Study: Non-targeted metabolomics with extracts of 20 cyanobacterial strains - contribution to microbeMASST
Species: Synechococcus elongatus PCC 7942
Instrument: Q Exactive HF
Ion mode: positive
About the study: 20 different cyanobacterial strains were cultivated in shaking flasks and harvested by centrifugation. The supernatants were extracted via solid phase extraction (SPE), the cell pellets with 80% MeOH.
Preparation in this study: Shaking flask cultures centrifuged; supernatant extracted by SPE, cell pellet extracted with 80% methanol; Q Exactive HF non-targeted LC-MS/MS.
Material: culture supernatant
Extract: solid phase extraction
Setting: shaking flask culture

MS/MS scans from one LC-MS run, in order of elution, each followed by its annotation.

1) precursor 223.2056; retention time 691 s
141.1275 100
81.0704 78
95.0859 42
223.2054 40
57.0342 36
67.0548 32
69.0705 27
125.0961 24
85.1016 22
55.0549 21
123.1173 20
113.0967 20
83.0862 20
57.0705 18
Composition C15H27O+; not identified further.
Assigned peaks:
223.2054 = C15H27O+ precursor
141.1275 = C9H17O+ (C6H10 lost)
125.0961 = C8H13O+ (C7H14 lost)
123.1173 = C9H15+
113.0967 = C7H13O+
95.0859 = C7H11+
85.1016 = C6H13+
83.0862 = C6H11+
81.0704 = C6H9+
69.0705 = C5H9+
67.0548 = C5H7+
57.0705 = C4H9+
57.0342 = C3H5O+
55.0549 = C4H7+

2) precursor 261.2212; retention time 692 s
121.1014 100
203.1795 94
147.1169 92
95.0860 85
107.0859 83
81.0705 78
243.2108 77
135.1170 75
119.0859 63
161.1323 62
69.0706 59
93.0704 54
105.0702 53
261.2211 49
Composition C18H29O+; not identified further.
Assigned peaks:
261.2211 = C18H29O+ precursor
243.2108 = C18H27+ (H2O lost)
203.1795 = C15H23+ (C3H6O lost)
161.1323 = C12H17+
147.1169 = C11H15+
135.1170 = C10H15+
121.1014 = C9H13+
119.0859 = C9H11+
107.0859 = C8H11+
105.0702 = C8H9+
95.0860 = C7H11+
93.0704 = C7H9+
81.0705 = C6H9+
69.0706 = C5H9+

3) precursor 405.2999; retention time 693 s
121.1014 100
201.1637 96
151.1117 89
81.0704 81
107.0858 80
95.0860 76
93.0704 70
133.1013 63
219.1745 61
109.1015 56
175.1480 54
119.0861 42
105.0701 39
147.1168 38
Composition C25H41O4+; not identified further.
Assigned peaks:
219.1745 = C15H23O+
201.1637 = C15H21+
175.1480 = C13H19+
151.1117 = C10H15O+
147.1168 = C11H15+
133.1013 = C10H13+
121.1014 = C9H13+
119.0861 = C9H11+
109.1015 = C8H13+
107.0858 = C8H11+
105.0701 = C8H9+
95.0860 = C7H11+
93.0704 = C7H9+
81.0704 = C6H9+

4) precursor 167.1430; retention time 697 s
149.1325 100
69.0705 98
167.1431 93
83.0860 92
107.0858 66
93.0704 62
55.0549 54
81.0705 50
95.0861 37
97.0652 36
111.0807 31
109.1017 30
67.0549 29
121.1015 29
Composition C11H19O+; not identified further.
Assigned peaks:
167.1431 = C11H19O+ precursor
149.1325 = C11H17+ (H2O lost)
121.1015 = C9H13+ (C2H6O lost)
111.0807 = C7H11O+ (C4H8 lost)
109.1017 = C8H13+ (C3H6O lost)
107.0858 = C8H11+ (C3H8O lost)
97.0652 = C6H9O+ (C5H10 lost)
95.0861 = C7H11+ (C4H8O lost)
93.0704 = C7H9+ (C4H10O lost)
83.0860 = C6H11+ (C5H8O lost)
81.0705 = C6H9+ (C5H10O lost)
69.0705 = C5H9+ (C6H10O lost)
67.0549 = C5H7+
55.0549 = C4H7+

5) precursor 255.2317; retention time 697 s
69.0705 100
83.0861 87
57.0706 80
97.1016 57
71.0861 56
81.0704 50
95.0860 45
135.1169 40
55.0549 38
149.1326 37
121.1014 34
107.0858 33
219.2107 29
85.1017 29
Composition C16H31O2+; not identified further. Likely class: Fatty Acyls.
Assigned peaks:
219.2107 = C16H27+ (2 H2O lost)
135.1169 = C10H15+
121.1014 = C9H13+
107.0858 = C8H11+
97.1016 = C7H13+
95.0860 = C7H11+
85.1017 = C6H13+
83.0861 = C6H11+
81.0704 = C6H9+
71.0861 = C5H11+
69.0705 = C5H9+
57.0706 = C4H9+
55.0549 = C4H7+

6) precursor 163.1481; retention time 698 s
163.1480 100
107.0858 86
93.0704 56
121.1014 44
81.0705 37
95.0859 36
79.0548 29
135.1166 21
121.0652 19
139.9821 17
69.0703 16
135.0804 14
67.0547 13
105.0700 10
Composition C12H19+; not identified further.
Assigned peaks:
163.1480 = C12H19+ precursor
135.1166 = C10H15+ (C2H4 lost)
121.1014 = C9H13+ (C3H6 lost)
107.0858 = C8H11+ (C4H8 lost)
105.0700 = C8H9+ (C4H10 lost)
95.0859 = C7H11+ (C5H8 lost)
93.0704 = C7H9+ (C5H10 lost)
81.0705 = C6H9+ (C6H10 lost)
79.0548 = C6H7+ (C6H12 lost)
69.0703 = C5H9+ (C7H10 lost)
67.0547 = C5H7+ (C7H12 lost)

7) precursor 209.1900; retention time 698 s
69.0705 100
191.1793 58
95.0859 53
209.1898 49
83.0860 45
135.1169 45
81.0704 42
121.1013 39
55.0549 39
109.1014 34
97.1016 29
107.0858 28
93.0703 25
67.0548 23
Composition C14H25O+; not identified further. Likely class: Fatty Acyls.
Assigned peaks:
209.1898 = C14H25O+ precursor
191.1793 = C14H23+ (H2O lost)
135.1169 = C10H15+ (C4H10O lost)
121.1013 = C9H13+ (C5H12O lost)
109.1014 = C8H13+
107.0858 = C8H11+
97.1016 = C7H13+
95.0859 = C7H11+
93.0703 = C7H9+
83.0860 = C6H11+
81.0704 = C6H9+
69.0705 = C5H9+
67.0548 = C5H7+
55.0549 = C4H7+

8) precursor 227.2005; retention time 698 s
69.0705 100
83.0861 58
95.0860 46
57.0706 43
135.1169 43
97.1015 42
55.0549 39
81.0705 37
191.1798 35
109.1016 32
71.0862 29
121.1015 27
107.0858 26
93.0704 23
Composition C14H27O2+; not identified further.
Assigned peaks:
191.1798 = C14H23+ (2 H2O lost)
121.1015 = C9H13+
109.1016 = C8H13+
107.0858 = C8H11+
97.1015 = C7H13+
95.0860 = C7H11+
93.0704 = C7H9+
83.0861 = C6H11+
81.0705 = C6H9+
71.0862 = C5H11+
69.0705 = C5H9+
57.0706 = C4H9+
55.0549 = C4H7+

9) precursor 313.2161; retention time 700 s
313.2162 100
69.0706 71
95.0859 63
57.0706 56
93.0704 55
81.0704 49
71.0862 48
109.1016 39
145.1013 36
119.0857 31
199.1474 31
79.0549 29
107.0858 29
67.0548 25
Composition C21H29O2+; not identified further.
Assigned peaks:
313.2162 = C21H29O2+ precursor
145.1013 = C11H13+
119.0857 = C9H11+
109.1016 = C8H13+
107.0858 = C8H11+
95.0859 = C7H11+
93.0704 = C7H9+
81.0704 = C6H9+
79.0549 = C6H7+
71.0862 = C5H11+
69.0706 = C5H9+
67.0548 = C5H7+
57.0706 = C4H9+

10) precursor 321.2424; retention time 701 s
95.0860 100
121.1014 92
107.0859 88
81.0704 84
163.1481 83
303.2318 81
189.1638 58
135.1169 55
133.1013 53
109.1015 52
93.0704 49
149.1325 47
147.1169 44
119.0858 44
Composition C20H33O3+; not identified further.
Assigned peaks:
303.2318 = C20H31O2+ (H2O lost)
189.1638 = C14H21+
163.1481 = C12H19+
149.1325 = C11H17+
147.1169 = C11H15+
135.1169 = C10H15+
133.1013 = C10H13+
121.1014 = C9H13+
119.0858 = C9H11+
109.1015 = C8H13+
107.0859 = C8H11+
95.0860 = C7H11+
93.0704 = C7H9+
81.0704 = C6H9+

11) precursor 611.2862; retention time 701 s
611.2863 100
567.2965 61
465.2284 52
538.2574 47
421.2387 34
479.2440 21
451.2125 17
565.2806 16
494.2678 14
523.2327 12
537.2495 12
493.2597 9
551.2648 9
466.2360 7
C35H39N4O6+; most likely C35H38N4O6 as [M+H]+. No structure assigned. Likely class: Tetrapyrroles and derivatives.
Chance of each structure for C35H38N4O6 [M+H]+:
CCC1=C(C)C2=NC1=CC1=NC(=C(CC(=O)OC)C3=NC(=CC4=NC(=C2)C(CC)=C4C)C(C)C3CCC(=O)O)C(C(=O)O)=C1C (in silico) 0.06
CCC1c2cc3[nH]c4c(c3C)C(=O)C(C(=O)O)c4c3nc(cc4[nH]c(cc(n2)C1C)c(C(C)=O)c4C)C(C)C3CCC(=O)OC 0.06
something else 0.88
Assigned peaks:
611.2863 = C35H39N4O6+ precursor
567.2965 = C34H39N4O4+ (CO2 lost)
538.2574 = C32H34N4O4+•
537.2495 = C32H33N4O4+ (C3H6O2 lost)
451.2125 = C27H31O6+

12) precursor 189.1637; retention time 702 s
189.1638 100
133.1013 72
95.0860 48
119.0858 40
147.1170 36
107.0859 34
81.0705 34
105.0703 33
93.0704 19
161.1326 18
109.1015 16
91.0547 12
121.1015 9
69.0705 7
Composition C14H21+; not identified further. Possibly an in-source product of 10.
Assigned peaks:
189.1638 = C14H21+ precursor
161.1326 = C12H17+ (C2H4 lost)
147.1170 = C11H15+ (C3H6 lost)
133.1013 = C10H13+ (C4H8 lost)
121.1015 = C9H13+ (C5H8 lost)
119.0858 = C9H11+ (C5H10 lost)
109.1015 = C8H13+ (C6H8 lost)
107.0859 = C8H11+ (C6H10 lost)
105.0703 = C8H9+ (C6H12 lost)
95.0860 = C7H11+ (C7H10 lost)
93.0704 = C7H9+ (C7H12 lost)
91.0547 = C7H7+ (C7H14 lost)
81.0705 = C6H9+
69.0705 = C5H9+

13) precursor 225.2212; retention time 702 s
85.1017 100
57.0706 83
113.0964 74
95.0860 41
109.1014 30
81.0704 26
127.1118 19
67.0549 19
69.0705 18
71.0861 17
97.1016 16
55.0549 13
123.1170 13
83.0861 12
Composition C15H29O+; not identified further.
Assigned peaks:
127.1118 = C8H15O+ (C7H14 lost)
123.1170 = C9H15+
113.0964 = C7H13O+
109.1014 = C8H13+
97.1016 = C7H13+
95.0860 = C7H11+
85.1017 = C6H13+
83.0861 = C6H11+
81.0704 = C6H9+
71.0861 = C5H11+
69.0705 = C5H9+
67.0549 = C5H7+
57.0706 = C4H9+
55.0549 = C4H7+

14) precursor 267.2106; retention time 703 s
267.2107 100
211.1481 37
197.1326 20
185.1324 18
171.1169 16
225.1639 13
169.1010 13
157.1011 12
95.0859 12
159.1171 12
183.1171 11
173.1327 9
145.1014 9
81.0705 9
Composition C20H27+; not identified further.
Assigned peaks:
267.2107 = C20H27+ precursor
225.1639 = C17H21+ (C3H6 lost)
211.1481 = C16H19+ (C4H8 lost)
197.1326 = C15H17+ (C5H10 lost)
185.1324 = C14H17+ (C6H10 lost)
183.1171 = C14H15+ (C6H12 lost)
173.1327 = C13H17+ (C7H10 lost)
171.1169 = C13H15+ (C7H12 lost)
169.1010 = C13H13+ (C7H14 lost)
159.1171 = C12H15+
157.1011 = C12H13+
145.1014 = C11H13+
95.0859 = C7H11+
81.0705 = C6H9+

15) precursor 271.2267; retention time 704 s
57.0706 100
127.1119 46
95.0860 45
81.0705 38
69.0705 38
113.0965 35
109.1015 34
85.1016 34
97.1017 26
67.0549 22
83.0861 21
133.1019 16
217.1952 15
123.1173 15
Composition C16H31O3+; not identified further.
Chance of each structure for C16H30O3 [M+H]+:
9-Oxohexadecanoic acid, CCCCCCCC(=O)CCCCCCCC(=O)O 0.24
10-keto palmitic acid, CCCCCCC(=O)CCCCCCCCC(=O)O 0.05
something else 0.71
Assigned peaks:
217.1952 = C16H25+ (3 H2O lost)
133.1019 = C10H13+
127.1119 = C8H15O+
123.1173 = C9H15+
113.0965 = C7H13O+
109.1015 = C8H13+
97.1017 = C7H13+
95.0860 = C7H11+
85.1016 = C6H13+
83.0861 = C6H11+
81.0705 = C6H9+
69.0705 = C5H9+
67.0549 = C5H7+
57.0706 = C4H9+

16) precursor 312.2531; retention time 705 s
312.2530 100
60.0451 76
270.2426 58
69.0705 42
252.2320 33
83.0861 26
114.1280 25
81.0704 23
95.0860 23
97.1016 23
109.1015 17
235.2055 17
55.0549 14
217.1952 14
Composition C18H34NO3+; not identified further.
Assigned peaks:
312.2530 = C18H34NO3+ precursor
270.2426 = C16H32NO2+ (C2H2O lost)
252.2320 = C16H30NO+ (C2H4O2 lost)
235.2055 = C16H27O+ (C2H7NO2 lost)
217.1952 = C16H25+ (C2H9NO3 lost)
114.1280 = C7H16N+
109.1015 = C8H13+
97.1016 = C7H13+
95.0860 = C7H11+
83.0861 = C6H11+
81.0704 = C6H9+
69.0705 = C5H9+
60.0451 = C2H6NO+
55.0549 = C4H7+

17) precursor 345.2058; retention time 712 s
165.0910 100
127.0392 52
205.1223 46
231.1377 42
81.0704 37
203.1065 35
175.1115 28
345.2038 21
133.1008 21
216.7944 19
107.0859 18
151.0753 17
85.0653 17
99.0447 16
Composition C21H29O4+; not identified further.
Chance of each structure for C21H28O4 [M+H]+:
CC(=CCC1=C(C)C(=O)C(C)=C(C)C1=O)CCC=C(C)CCC(=O)O 0.05
CC(=O)Oc1c(C)c(C)c2c(c1C)CCC(C)(CCC=C(C)C=O)O2 0.05
something else 0.90
Assigned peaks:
345.2038 = C21H29O4+ precursor
231.1377 = C15H19O2+
205.1223 = C13H17O2+
203.1065 = C13H15O2+
175.1115 = C12H15O+
165.0910 = C10H13O2+
151.0753 = C9H11O2+
133.1008 = C10H13+
127.0392 = C6H7O3+
107.0859 = C8H11+
99.0447 = C5H7O2+
85.0653 = C5H9O+
81.0704 = C6H9+

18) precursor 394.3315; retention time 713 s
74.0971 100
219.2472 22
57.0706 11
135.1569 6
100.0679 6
Composition C24H44NO3+; not identified further.
Assigned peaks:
74.0971 = C4H12N+
57.0706 = C4H9+

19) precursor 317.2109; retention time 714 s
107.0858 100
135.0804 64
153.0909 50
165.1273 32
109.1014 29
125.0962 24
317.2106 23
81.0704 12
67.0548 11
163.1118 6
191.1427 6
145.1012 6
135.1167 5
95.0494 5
Composition C20H29O3+; not identified further.
Assigned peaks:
317.2106 = C20H29O3+ precursor
191.1427 = C13H19O+
165.1273 = C11H17O+
163.1118 = C11H15O+
153.0909 = C9H13O2+
145.1012 = C11H13+
135.1167 = C10H15+
135.0804 = C9H11O+
125.0962 = C8H13O+
109.1014 = C8H13+
107.0858 = C8H11+
95.0494 = C6H7O+
81.0704 = C6H9+
67.0548 = C5H7+

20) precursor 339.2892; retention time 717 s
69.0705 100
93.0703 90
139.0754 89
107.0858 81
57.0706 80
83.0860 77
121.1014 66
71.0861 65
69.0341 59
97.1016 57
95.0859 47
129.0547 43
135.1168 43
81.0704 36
Composition C21H39O3+; not identified further. Likely class: Glycerolipids.
Assigned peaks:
139.0754 = C8H11O2+
135.1168 = C10H15+
129.0547 = C6H9O3+
121.1014 = C9H13+
107.0858 = C8H11+
97.1016 = C7H13+
95.0859 = C7H11+
93.0703 = C7H9+
83.0860 = C6H11+
81.0704 = C6H9+
71.0861 = C5H11+
69.0705 = C5H9+
69.0341 = C4H5O+
57.0706 = C4H9+
